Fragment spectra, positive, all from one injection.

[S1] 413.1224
strong (>30%): 207.065 [C11H11O4+] 175.039 [C10H7O3+] 147.044 [C9H7O2+]
medium (5-30%): 381.098 [C21H17O7+ (loss of CH4O)] 363.087 [C21H15O6+ (loss of CH6O2)] 335.091 [C20H15O5+ (loss of C2H6O3)] 321.076 [C19H13O5+ (loss of C3H8O3)] 303.064 293.081 [C18H13O4+] 275.070 [C18H11O3+] 193.050 [C10H9O4+] 191.070 [C11H11O3+] 189.055 [C11H9O3+] 179.071 [C10H11O3+] 161.060 [C10H9O2+] 131.049 [C9H7O+] 119.049 [C8H7O+] 91.055 [C7H7+]
ID: Composition C22H21O8+; not identified further. Estimated probability 0.98. Retention time: 245 s.

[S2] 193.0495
strong (>30%): 193.050 [C10H9O4+ (precursor)] 175.039 [C10H7O3+ (loss of H2O)] 165.055 [C9H9O3+ (loss of CO)] 147.044 [C9H7O2+ (loss of CH2O2)]
medium (5-30%): 119.049 [C8H7O+ (loss of C2H2O3)] 91.055 [C7H7+]
weak (<5%): 149.060 133.065 105.070 93.070
ID: Composition C10H9O4+; not identified further. Estimated probability 1.00. Retention time: 245 s.

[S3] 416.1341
strong (>30%): 207.065 [C11H11O4+] 193.050 [C10H9O4+] 175.039 [C10H7O3+]
medium (5-30%): 147.044 [C9H7O2+]
weak (<5%): 323.091 [C19H15O5+ (loss of C2H7NO3)] 321.076 295.096 179.070 165.055
ID: Composition C21H22NO8+; not identified further. Estimated probability 0.94. Retention time: 246 s.

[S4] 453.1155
strong (>30%): 229.047 [C11H10NaO4+]
medium (5-30%): 197.021 [C10H6NaO3+]
weak (<5%): 453.119 [C22H22NaO9+ (precursor)] 391.115 359.089 247.058
ID: Likely formula C22H22O9 ([M+Na]+, ion C22H22NaO9+). Estimated probability 0.92. Retention time: 246 s.

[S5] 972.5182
strong (>30%): 435.326 [C30H43O2+] 85.029 [C4H5O2+]
medium (5-30%): 453.337 [C30H45O3+] 407.331 [C29H43O+] 389.321 [C29H41+] 285.185 [C19H25O2+] 259.170 [C17H23O2+] 239.180 [C18H23+] 201.164 [C15H21+] 189.164 [C14H21+] 177.164 [C13H21+] 175.148 [C13H19+] 149.132 [C11H17+] 129.055 [C6H9O3+] 121.102 [C9H13+] 109.101 [C8H13+] 107.086 [C8H11+] 95.086 [C7H11+]
ID: Likely formula C48H74O19 ([M+NH4]+, ion C48H78NO19+). Estimated probability 0.98. Retention time: 247 s.
Possible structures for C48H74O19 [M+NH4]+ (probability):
  32% CC1OC(OC2C(OC3C(OC4CCC5(C)C(CCC6(C)C5CC=C5C7CC8(C)CC(OC8=O)C7(C)CCC56C)C4(C)CO)OC(C(=O)O)C(O)C3O)OC(CO)C(O)C2O)C(O)C(O)C1O
  6% Dumortierinoside A, CC1OC(OC2C(OC3C(OC4CCC5(C)C(CCC6(C)C5CC=C5C7CC(C)(C)CC(O)C78CC(OC8=O)C56C)C4(C)C)OC(C(=O)O)C(O)C3O)OC(CO)C(O)C2O)C(O)C(O)C1O
  6% CC1OC(OC2C(OC3C(OC4CCC5(C)C(CCC6(C)C5CC=C5C7CC(C)(C(=O)O)CC(=O)C7(C)CCC56C)C4(C)C)OC(C(=O)O)C(O)C3O)OC(CO)C(O)C2O)C(O)C(O)C1O
  56% something else

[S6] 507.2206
strong (>30%): 507.220 [C24H36NaO10+ (precursor)] 289.053 [C9H14NaO9+]
medium (5-30%): 463.231 [C23H36NaO8+ (loss of CO2)] 287.038 [C9H12NaO9+] 245.063 [C8H14NaO7+]
weak (<5%): 489.210 [C24H34NaO9+ (loss of H2O)] 445.218 421.220 [C21H34NaO7+ (loss of C3H2O3)] 271.041 265.069 259.168 243.048 227.053 [C8H12NaO6+] 203.053 [C6H12NaO6+] 175.149 [C13H19+] 159.118 133.102 119.086 [C9H11+]
ID: Likely formula C24H36O10 ([M+Na]+, ion C24H36NaO10+). Likely class: Prenol lipids. Estimated probability 0.98. Retention time: 249 s.

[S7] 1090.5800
strong (>30%): 439.357 [C30H47O2+] 129.055 [C6H9O3+] 115.039 [C5H7O3+] 111.044 [C6H7O2+] 97.029 [C5H5O2+] 85.029 [C4H5O2+] 83.050 [C5H7O+]
medium (5-30%): 393.353 [C29H45+] 259.171 225.076 [C11H13O5+] 191.180 [C14H23+] 169.050 [C8H9O4+] 147.065 [C6H11O4+] 137.133 [C10H17+] 123.117 [C9H15+] 109.101 [C8H13+] 95.086 [C7H11+] 81.071 [C6H9+]
ID: Likely formula C53H84O22 ([M+NH4]+, ion C53H88NO22+). Likely class: Prenol lipids. Estimated probability 0.99. Retention time: 249 s.

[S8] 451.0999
strong (>30%): 407.110 [C21H20NaO7+ (loss of CO2)] 245.042 [C11H10NaO5+] 229.047 [C11H10NaO4+]
medium (5-30%): 451.100 [C22H20NaO9+ (precursor)]
weak (<5%): 375.084 [C20H16NaO6+ (loss of C2H4O3)] 247.057 201.052 [C10H10NaO3+] 187.148
ID: Likely formula C22H20O9 ([M+Na]+, ion C22H20NaO9+). Estimated probability 0.90. Retention time: 250 s.

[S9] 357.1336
strong (>30%): 321.112 [C20H17O4+ (loss of 2 H2O)] 307.096 [C19H15O4+ (loss of CH6O2)] 289.085 [C19H13O3+ (loss of CH8O3)] 277.086 [C18H13O3+ (loss of C2H8O3)] 261.091 [C18H13O2+ (loss of C2H8O4)] 247.075 [C17H11O2+] 165.055 [C9H9O3+] 137.060 [C8H9O2+]
medium (5-30%): 339.124 [C20H19O5+ (loss of H2O)] 327.123 [C19H19O5+ (loss of CH2O)] 306.089 [C19H14O4+•] 279.100 275.070 [C18H11O3+ (loss of C2H10O3)] 274.063 [C18H10O3+•] 220.934 177.055 [C10H9O3+] 161.060 [C10H9O2+] 90.977
ID: Composition C20H21O6+; not identified further. Estimated probability 1.00. Retention time: 251 s.

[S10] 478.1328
strong (>30%): 237.039 [C11H9O6+] 207.065 [C11H11O4+]
medium (5-30%): 397.129 393.058 205.049 [C11H9O4+] 193.050 [C10H9O4+] 191.070 [C11H11O3+] 177.055 [C10H9O3+] 175.039 [C10H7O3+]
weak (<5%): 443.096 415.139 411.067 367.117 365.101 333.040 305.046 279.100 189.055
ID: Likely formula C22H20O11 ([M+NH4]+, ion C22H24NO11+). Estimated probability 0.94. Retention time: 252 s.

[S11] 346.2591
strong (>30%): 275.200 [C18H27O2+ (loss of H9NO3)] 195.138 173.117 [C9H17O3+] 155.107 [C9H15O2+] 109.102 [C8H13+] 107.086 [C8H11+] 81.071 [C6H9+]
medium (5-30%): 189.112 [C9H17O4+] 159.117 [C12H15+] 149.133 [C11H17+] 147.117 [C11H15+] 133.101 [C10H13+] 125.096 [C8H13O+] 119.086 [C9H11+] 97.102 [C7H13+] 95.086 [C7H11+] 93.070 [C7H9+] 79.055 [C6H7+]
ID: Likely formula C18H32O5 ([M+NH4]+, ion C18H36NO5+). Estimated probability 0.99. Retention time: 254 s.

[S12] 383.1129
strong (>30%): 305.081 [C19H13O4+ (loss of C2H6O3)] 176.047 [C10H8O3+•]
medium (5-30%): 351.086 [C20H15O6+ (loss of CH4O)] 333.075 323.091 [C19H15O5+ (loss of C2H4O2)] 309.076 [C18H13O5+ (loss of C3H6O2)] 291.065 [C18H11O4+ (loss of C3H8O3)] 277.086 [C18H13O3+] 277.049 [C17H9O4+] 263.070 249.054 [C16H9O3+] 245.079 191.070 [C11H11O3+] 190.063 189.055 [C11H9O3+] 175.039 [C10H7O3+] 148.052 147.044 [C9H7O2+]
ID: Likely formula C21H18O7 ([M+H]+, ion C21H19O7+). Estimated probability 0.73. Retention time: 258 s.

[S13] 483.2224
strong (>30%): 235.169 [C15H23O2+]
medium (5-30%): 217.159 [C15H21O+] 199.148 [C15H19+] 189.164 [C14H21+] 179.107 [C11H15O2+] 175.148 [C13H19+] 163.112 [C11H15O+] 161.096 [C11H13O+] 159.117 [C12H15+] 147.117 [C11H15+] 145.101 [C11H13+] 133.101 [C10H13+] 127.039 [C6H7O3+] 119.086 [C9H11+] 107.086 [C8H11+] 105.070 [C8H9+] 95.086 [C7H11+] 85.029 [C4H5O2+]
ID: Likely formula C24H34O10 ([M+H]+, ion C24H35O10+). Likely class: Prenol lipids. Estimated probability 0.95. Retention time: 260 s.

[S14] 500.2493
strong (>30%): 217.159 [C15H21O+] 199.148 [C15H19+] 189.164 [C14H21+]
medium (5-30%): 235.170 [C15H23O2+] 201.164 [C15H21+] 193.159 [C13H21O+] 175.148 [C13H19+] 161.132 [C12H17+] 159.117 [C12H15+] 157.101 [C12H13+] 145.101 [C11H13+] 133.101 [C10H13+] 127.039 [C6H7O3+] 119.086 [C9H11+] 105.070 [C8H9+] 105.019 [C3H5O4+] 97.029 [C5H5O2+] 85.029 [C4H5O2+]
ID: Likely formula C24H34O10 ([M+NH4]+, ion C24H38NO10+). Estimated probability 0.97. Retention time: 260 s.

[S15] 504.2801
strong (>30%): 231.050 [C9H11O7+] 221.190 [C15H25O+] 203.180 [C15H23+] 145.050 [C6H9O4+] 127.039 [C6H7O3+] 105.019 [C3H5O4+] 85.029 [C4H5O2+]
medium (5-30%): 177.164 [C13H21+] 175.148 [C13H19+] 161.133 [C12H17+] 147.117 [C11H15+] 109.102 [C8H13+] 109.029 [C6H5O2+] 107.086 [C8H11+] 99.045 [C5H7O2+] 97.029 [C5H5O2+] 95.086 [C7H11+] 87.008 [C3H3O3+]
ID: Likely formula C24H38O10 ([M+NH4]+, ion C24H42NO10+). Estimated probability 0.96. Retention time: 260 s.

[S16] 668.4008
strong (>30%): 455.316 [C29H43O4+] 203.143 [C14H19O+] 173.133 [C13H17+] 95.086 [C7H11+]
medium (5-30%): 501.321 [C30H45O6+] 483.310 437.304 435.290 421.310 419.295 409.311 [C28H41O2+] 407.288 231.175 [C16H23O+] 217.158 199.148 [C15H19+] 187.149 [C14H19+] 161.096 [C11H13O+] 131.086 [C10H11+]
ID: Likely formula C35H54O11 ([M+NH4]+, ion C35H58NO11+). Estimated probability 0.99. Retention time: 260 s.

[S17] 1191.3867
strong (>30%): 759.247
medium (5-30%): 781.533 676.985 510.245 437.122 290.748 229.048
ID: Not annotated. Retention time: 263 s.

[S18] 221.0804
strong (>30%): 193.086 [C11H13O3+ (loss of CO)] 189.055 [C11H9O3+ (loss of CH4O)] 161.060 [C10H9O2+ (loss of C2H4O2)] 105.070 [C8H9+] 75.045 [C3H7O2+]
medium (5-30%): 221.081 [C12H13O4+ (precursor)] 146.036 [C9H6O2+•] 133.065 [C9H9O+ (loss of C3H4O3)]
weak (<5%): 207.065 193.049 165.091 157.033 148.028 135.038 131.049 [C9H7O+ (loss of C3H6O3)] 115.055 109.065 103.055
ID: Composition C12H13O4+; not identified further. Estimated probability 1.00. Retention time: 263 s.

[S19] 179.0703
strong (>30%): 179.070 [C10H11O3+ (precursor)] 165.055 [C9H9O3+ (loss of CH2)] 151.075 [C9H11O2+ (loss of CO)] 147.044 [C9H7O2+ (loss of CH4O)] 119.049 [C8H7O+ (loss of C2H4O2)] 91.055 [C7H7+ (loss of C3H4O3)]
medium (5-30%): 164.047 [C9H8O3+•] 136.052 135.080 128.951 123.081 [C8H11O+ (loss of C2O2)] 109.065 [C7H9O+ (loss of C3H2O2)] 105.070 [C8H9+ (loss of C2H2O3)] 79.055 [C6H7+]
weak (<5%): 163.075 144.044 135.038 107.086
ID: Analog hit: IsoFerulic acid | COc1ccc(C=CC(=O)O)cc1O | [M+H-H2O]+ | delta +2.0157 | +H2. That gives C10H11O3+. Probably two more hydrogens (a reduced form); the site is not known. The link is tentative. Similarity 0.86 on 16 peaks. Retention time: 264 s.

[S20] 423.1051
strong (>30%): 423.104 [C21H20NaO8+ (precursor)] 243.026 [C11H8NaO5+] 203.068 [C10H12NaO3+]
medium (5-30%): 405.095 [C21H18NaO7+ (loss of H2O)] 391.080 [C20H16NaO7+ (loss of CH4O)] 379.115 [C20H20NaO6+ (loss of CO2)] 217.159 207.066 [C11H11O4+] 187.149 181.085 [C10H13O3+] 176.043 175.073 [C9H12NaO2+] 171.118 150.063 149.060 [C9H9O2+] 145.101 [C11H13+] 133.101 [C10H13+] 119.085 [C9H11+]
ID: Likely formula C21H20O8 ([M+Na]+, ion C21H20NaO8+). Estimated probability 0.91. Retention time: 266 s.

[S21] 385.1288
strong (>30%): 353.102 [C20H17O6+ (loss of CH4O)] 325.107 [C19H17O5+ (loss of C2H4O2)] 311.091 [C18H15O5+ (loss of C3H6O2)] 307.096 [C19H15O4+ (loss of C2H6O3)] 297.112 [C18H17O4+ (loss of C3H4O3)] 293.081 [C18H13O4+ (loss of C3H8O3)] 283.097 [C17H15O4+] 275.070 [C18H11O3+] 265.086 [C17H13O3+] 237.091 [C16H13O2+] 161.060 [C10H9O2+] 133.065 [C9H9O+]
medium (5-30%): 335.091 321.076 [C19H13O5+ (loss of C2H8O2)] 251.071 [C16H11O3+] 209.096 [C15H13O+] 193.050 [C10H9O4+] 147.044 [C9H7O2+]
ID: Composition C21H21O7+; not identified further. Estimated probability 0.99. Retention time: 266 s.

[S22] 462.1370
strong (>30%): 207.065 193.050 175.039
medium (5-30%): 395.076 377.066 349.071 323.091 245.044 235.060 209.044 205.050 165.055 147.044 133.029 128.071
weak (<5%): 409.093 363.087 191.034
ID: Unassigned. Retention time: 268 s.

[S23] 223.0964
strong (>30%): 191.070 [C11H11O3+ (loss of CH4O)] 177.055 [C10H9O3+ (loss of C2H6O)] 159.044 [C10H7O2+ (loss of C2H8O2)] 131.049 [C9H7O+ (loss of C3H8O3)]
medium (5-30%): 223.096 [C12H15O4+ (precursor)] 191.034 163.075 [C10H11O2+ (loss of C2H4O2)] 123.081 [C8H11O+] 103.055 [C8H7+]
weak (<5%): 173.023 163.039 107.050 91.055 [C7H7+]
ID: Likely formula C12H14O4 ([M+H]+, ion C12H15O4+). Estimated probability 0.91. Retention time: 269 s.
Possible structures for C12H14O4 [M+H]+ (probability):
  6% dimethyl 2-benzylpropanedioate, COC(=O)C(Cc1ccccc1)C(=O)OC
  4% dimethyl 3,3a,6,6a-tetrahydropentalene-1,4-dicarboxylate, COC(=O)C1=CCC2C(C(=O)OC)=CCC12
  90% something else

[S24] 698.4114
strong (>30%): 469.332 [C30H45O4+] 451.321 439.321 [C29H43O3+] 433.310 423.326 [C29H43O2+] 405.315 235.169 [C15H23O2+] 217.159 [C15H21O+] 203.180 [C15H23+] 201.164 [C15H21+] 199.148 [C15H19+] 189.164 [C14H21+] 187.148 [C14H19+] 177.164 [C13H21+] 173.133 [C13H17+] 159.117 [C12H15+] 133.101 [C10H13+] 119.086 [C9H11+]
ID: Likely formula C36H56O12 ([M+NH4]+, ion C36H60NO12+). Estimated probability 0.99. Retention time: 270 s.

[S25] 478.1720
strong (>30%): 223.060 [C11H11O5+] 207.065 [C11H11O4+] 205.050 [C11H9O4+] 191.034 [C10H7O4+]
medium (5-30%): 411.110 379.082 [C21H15O7+ (loss of C2H13NO3)] 237.039 [C11H9O6+] 219.065 [C12H11O4+] 193.050 [C10H9O4+] 191.070 [C11H11O3+] 181.049 [C9H9O4+] 175.039 [C10H7O3+] 173.023 163.039 [C9H7O3+] 147.044 [C9H7O2+] 135.044 [C8H7O2+]
weak (<5%): 319.061 177.055 [C10H9O3+]
ID: Likely formula C23H24O10 ([M+NH4]+, ion C23H28NO10+). Estimated probability 0.98. Retention time: 271 s.

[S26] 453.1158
strong (>30%): 453.115 [C22H22NaO9+ (precursor)] 231.026 [C10H8NaO5+]
medium (5-30%): 435.105 [C22H20NaO8+ (loss of H2O)] 391.115 [C21H20NaO6+ (loss of CH2O3)] 247.057 [C11H12NaO5+]
weak (<5%): 421.089 409.126 [C21H22NaO7+ (loss of CO2)] 403.079 365.137 359.088 245.078 244.071 229.047 215.031 [C10H8NaO4+] 213.052 207.065 [C11H11O4+] 193.049 175.039
ID: Likely formula C22H22O9 ([M+Na]+, ion C22H22NaO9+). Estimated probability 0.99. Retention time: 271 s.

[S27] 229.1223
strong (>30%): 229.122 [C15H17O2+ (precursor)] 211.112 [C15H15O+ (loss of H2O)] 183.117 [C14H15+ (loss of CH2O2)] 168.093 [C13H12+•] 155.085 [C12H11+ (loss of C3H6O2)] 143.086 [C11H11+ (loss of C4H6O2)]
medium (5-30%): 201.128 [C14H17O+ (loss of CO)] 187.075 [C12H11O2+ (loss of C3H6)] 185.133 [C14H17+ (loss of CO2)] 173.060 [C11H9O2+ (loss of C4H8)] 159.080 [C11H11O+ (loss of C4H6O)] 157.101 [C12H13+ (loss of C3H4O2)] 142.078 [C11H10+•] 131.086 [C10H11+ (loss of C5H6O2)] 129.070 [C10H9+] 128.062 [C10H8+•] 105.070 [C8H9+] 93.070 [C7H9+]
ID: Composition C15H17O2+; not identified further. Estimated probability 1.00. Retention time: 273 s.

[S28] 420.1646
strong (>30%): 385.128 [C21H21O7+ (loss of H2O + NH3)] 353.102 [C20H17O6+ (loss of CH9NO2)] 307.097 [C19H15O4+] 207.065 [C11H11O4+]
medium (5-30%): 339.123 [C20H19O5+ (loss of CH7NO3)] 335.091 [C20H15O5+ (loss of CH11NO3)] 325.107 [C19H17O5+ (loss of C2H9NO3)] 323.128 [C20H19O4+ (loss of CH7NO4)] 321.076 [C19H13O5+ (loss of C2H13NO3)] 309.112 [C19H17O4+] 293.080 279.102 [C18H15O3+] 277.086 [C18H13O3+] 265.086 249.091 193.050 [C10H9O4+] 175.039 [C10H7O3+] 163.039 [C9H7O3+]
ID: Likely formula C21H22O8 ([M+NH4]+, ion C21H26NO8+). Estimated probability 0.99. Retention time: 274 s.

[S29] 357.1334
strong (>30%): 325.107 [C19H17O5+ (loss of CH4O)] 265.086 [C17H13O3+ (loss of C3H8O3)] 237.091 [C16H13O2+]
medium (5-30%): 343.117 [C19H19O6+ (loss of CH2)] 297.112 [C18H17O4+ (loss of C2H4O2)] 293.081 [C18H13O4+ (loss of C2H8O2)] 269.117 [C17H17O3+ (loss of C3H4O3)] 209.096 [C15H13O+] 181.101 [C14H13+] 119.049 [C8H7O+]
weak (<5%): 223.076 220.934 195.080 193.101 166.078 147.044 [C9H7O2+] 121.065 90.977
ID: Composition C20H21O6+; not identified further. Estimated probability 0.94. Retention time: 275 s.

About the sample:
Sample origin: Stachytarpheta cayennensis
Acquired on: Q Exactive
Preparation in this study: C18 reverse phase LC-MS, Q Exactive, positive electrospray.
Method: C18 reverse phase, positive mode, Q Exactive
Material: plant
Extract: methanol-water (4:1)
Latitude and longitude as deposited: 21.63 N, 158.04 W
Study: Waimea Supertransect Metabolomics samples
